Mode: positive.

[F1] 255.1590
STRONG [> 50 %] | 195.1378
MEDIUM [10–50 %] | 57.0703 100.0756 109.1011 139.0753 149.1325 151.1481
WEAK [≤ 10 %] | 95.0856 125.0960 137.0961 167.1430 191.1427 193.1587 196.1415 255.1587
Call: Ion formula C14H23O4+; adduct and structure open. Retention 2.3 min.
Peak assignments: 57.0703 C4H9+ (C10H14O4 lost); 95.0856 C7H11+ (C7H12O4 lost); 109.1011 C8H13+ (C6H10O4 lost); 125.0960 C8H13O+ (C6H10O3 lost); 137.0961 C9H13O+ (C5H10O3 lost); 139.0753 C8H11O2+ (C6H12O2 lost); 149.1325 C11H17+ (C3H6O4 lost); 151.1481 C11H19+ (C3H4O4 lost); 167.1430 C11H19O+ (C3H4O3 lost); 191.1427 C13H19O+ (CH2O2 + H2O lost); 193.1587 C13H21O+ (CH2O3 lost); 195.1378 C12H19O2+ (C2H4O2 lost); 255.1587 C14H23O4+ precursor

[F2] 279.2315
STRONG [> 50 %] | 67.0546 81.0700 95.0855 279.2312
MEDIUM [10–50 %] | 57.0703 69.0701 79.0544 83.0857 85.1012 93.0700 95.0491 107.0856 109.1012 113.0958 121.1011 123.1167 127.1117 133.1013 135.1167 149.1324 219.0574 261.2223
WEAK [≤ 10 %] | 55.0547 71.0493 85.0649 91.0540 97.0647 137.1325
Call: Ion formula C18H31O2+; adduct and structure open. Class: Fatty Acyls. Retention 2.3 min.
Peak assignments: 55.0547 C4H7+; 57.0703 C4H9+; 67.0546 C5H7+; 69.0701 C5H9+; 71.0493 C4H7O+; 79.0544 C6H7+; 81.0700 C6H9+ (C12H22O2 lost); 83.0857 C6H11+ (C12H20O2 lost); 85.0649 C5H9O+ (C13H22O lost); 85.1012 C6H13+ (C12H18O2 lost); 91.0540 C7H7+ (C11H24O2 lost); 93.0700 C7H9+ (C11H22O2 lost); 95.0491 C6H7O+ (C12H24O lost); 95.0855 C7H11+ (C11H20O2 lost); 97.0647 C6H9O+ (C12H22O lost); 107.0856 C8H11+ (C10H20O2 lost); 109.1012 C8H13+ (C10H18O2 lost); 113.0958 C7H13O+ (C11H18O lost); 121.1011 C9H13+ (C9H18O2 lost); 123.1167 C9H15+ (C9H16O2 lost); 127.1117 C8H15O+ (C10H16O lost); 133.1013 C10H13+ (C8H18O2 lost); 135.1167 C10H15+ (C8H16O2 lost); 137.1325 C10H17+ (C8H14O2 lost); 149.1324 C11H17+ (C7H14O2 lost); 261.2223 C18H29O+ (H2O lost); 279.2312 C18H31O2+ precursor

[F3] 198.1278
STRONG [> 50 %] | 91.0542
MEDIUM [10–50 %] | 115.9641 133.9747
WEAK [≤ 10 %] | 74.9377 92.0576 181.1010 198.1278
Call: Ion formula C14H16N+; adduct and structure open. Class: Benzene and substituted derivatives. Retention 2.0 min.
Peak assignments: 91.0542 C7H7+ (C7H9N lost); 181.1010 C14H13+ (NH3 lost); 198.1278 C14H16N+ precursor

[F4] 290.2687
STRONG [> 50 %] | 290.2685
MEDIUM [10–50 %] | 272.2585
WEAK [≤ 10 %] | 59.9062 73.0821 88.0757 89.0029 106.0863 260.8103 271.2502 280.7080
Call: Ion formula C16H36NO3+; adduct and structure open. Retention 2.1 min.
Possible structures (probability): 16-hydroxypalmitic acid, O=C(O)CCCCCCCCCCCCCCCO as [M+NH4]+, p=30%; 1-[bis(2-hydroxyethyl)amino]dodecan-2-ol, CCCCCCCCCCC(O)CN(CCO)CCO as [M+H]+, p=3%; other, p=67%
Peak assignments: 88.0757 C4H10NO+; 106.0863 C4H12NO2+ (C12H24O lost); 272.2585 C16H34NO2+ (H2O lost); 290.2685 C16H36NO3+ precursor

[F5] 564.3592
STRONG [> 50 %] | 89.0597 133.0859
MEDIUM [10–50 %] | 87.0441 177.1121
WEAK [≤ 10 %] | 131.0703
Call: [M+NH4]+ of C24H50O13. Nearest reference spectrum dodecaethylene glycol, OCCOCCOCCOCCOCCOCCOCCOCCOCCOCCOCCOCCO; the fit is partial, so an isomer is as likely. Class: Organic oxygen compounds / Organooxygen compounds. Retention 2.0 min.
Peak assignments: 87.0441 C4H7O2+; 89.0597 C4H9O2+; 131.0703 C6H11O3+; 133.0859 C6H13O3+; 177.1121 C8H17O4+

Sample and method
MS platform: Q Exactive
Study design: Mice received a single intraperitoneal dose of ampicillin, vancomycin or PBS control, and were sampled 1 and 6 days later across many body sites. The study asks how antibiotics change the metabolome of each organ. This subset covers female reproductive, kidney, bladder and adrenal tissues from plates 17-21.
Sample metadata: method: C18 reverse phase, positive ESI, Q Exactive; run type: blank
Data set: ABX 3D Mouse Plates 17-21
Repository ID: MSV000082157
